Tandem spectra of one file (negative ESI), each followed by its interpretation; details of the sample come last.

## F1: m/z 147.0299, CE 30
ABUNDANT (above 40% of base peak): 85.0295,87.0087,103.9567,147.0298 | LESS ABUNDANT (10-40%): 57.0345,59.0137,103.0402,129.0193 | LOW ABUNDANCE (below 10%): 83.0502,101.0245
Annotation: Level 2: Citramalic acid | C5H8O5 | [M-H]- | CC(O)(CC(=O)O)C(=O)O. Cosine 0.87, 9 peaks. RT = 9 s.
Assigned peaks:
57.0345 C3H5O- loss of C2H2O4
59.0137 C2H3O2- acetate or sugar cross-ring ion
85.0295 C4H5O2- loss of CH2O3
87.0087 C3H3O3- loss of C2H4O2
101.0245 C4H5O3- loss of CH2O2
103.0402 C4H7O3- loss of CO2
129.0193 C5H5O4- loss of H2O
147.0298 C5H7O5- (precursor)

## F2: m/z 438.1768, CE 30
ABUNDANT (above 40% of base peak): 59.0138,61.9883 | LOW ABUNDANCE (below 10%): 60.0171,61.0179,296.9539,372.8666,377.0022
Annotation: Precursor ion composition C21H28NO9-; no structure assigned. RT = 63 s.
Assigned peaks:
59.0138 C2H3O2-

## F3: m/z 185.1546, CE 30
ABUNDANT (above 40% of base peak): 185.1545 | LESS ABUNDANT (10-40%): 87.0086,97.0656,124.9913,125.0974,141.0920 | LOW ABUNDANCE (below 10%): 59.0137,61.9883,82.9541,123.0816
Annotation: Composition C11H21O2-; not identified further. RT = 183 s.
Assigned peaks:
59.0137 C2H3O2-
97.0656 C6H9O- loss of C5H12O
123.0816 C8H11O- loss of C3H10O
125.0974 C8H13O- loss of C3H8O
141.0920 C8H13O2- loss of C3H8
185.1545 C11H21O2- (precursor)

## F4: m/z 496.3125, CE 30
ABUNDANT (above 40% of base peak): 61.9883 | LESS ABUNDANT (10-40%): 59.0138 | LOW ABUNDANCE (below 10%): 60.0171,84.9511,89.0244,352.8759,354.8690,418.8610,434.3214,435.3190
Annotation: Level 4: C23H46NO10-. RT = 489 s.
Assigned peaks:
59.0138 C2H3O2-
89.0244 C3H5O3-

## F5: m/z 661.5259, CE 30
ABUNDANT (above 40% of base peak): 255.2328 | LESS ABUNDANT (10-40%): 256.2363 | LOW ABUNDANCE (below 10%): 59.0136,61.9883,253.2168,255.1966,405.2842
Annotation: Precursor ion composition C37H73O9-; no structure assigned. RT = 501 s.
Assigned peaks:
255.2328 C16H31O2-

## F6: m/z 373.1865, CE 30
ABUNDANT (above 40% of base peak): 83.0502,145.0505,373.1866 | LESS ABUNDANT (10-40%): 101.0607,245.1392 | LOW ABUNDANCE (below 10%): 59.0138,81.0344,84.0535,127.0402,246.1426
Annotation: Likely formula C18H30O8 ([M-H]-, ion C18H29O8-). RT = 46 s.
Assigned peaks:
59.0138 C2H3O2-
81.0344 C5H5O-
83.0502 C5H7O-
101.0607 C5H9O2-
127.0402 C6H7O3-
145.0505 C6H9O4-
245.1392 C12H21O5-
373.1866 C18H29O8- (precursor)

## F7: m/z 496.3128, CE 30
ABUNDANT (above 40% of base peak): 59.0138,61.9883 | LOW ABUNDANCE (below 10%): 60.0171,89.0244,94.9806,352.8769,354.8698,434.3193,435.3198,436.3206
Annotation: Precursor ion composition C23H46NO10-; no structure assigned. RT = 557 s.
Assigned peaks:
59.0138 C2H3O2-
89.0244 C3H5O3-

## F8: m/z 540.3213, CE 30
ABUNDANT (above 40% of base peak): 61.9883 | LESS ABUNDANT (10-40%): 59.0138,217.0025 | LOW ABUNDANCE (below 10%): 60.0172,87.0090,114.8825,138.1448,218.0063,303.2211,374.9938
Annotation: Level 4: C25H50NO9S-. RT = 331 s.
Assigned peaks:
59.0138 C2H3O2-
217.0025 C4H9O8S-

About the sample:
Organism or sample type: Homo sapiens
Mass spectrometer: Thermo Q Exactive Orbitrap
Run details: material: blood serum; clinical group: healthy control; treatment: placebo; chromatography: Reversed phase; ACQUITY UPLC BEH C18 (50 x 2.1 mm, 1.7 µm); sample source: Blood serum
Dataset: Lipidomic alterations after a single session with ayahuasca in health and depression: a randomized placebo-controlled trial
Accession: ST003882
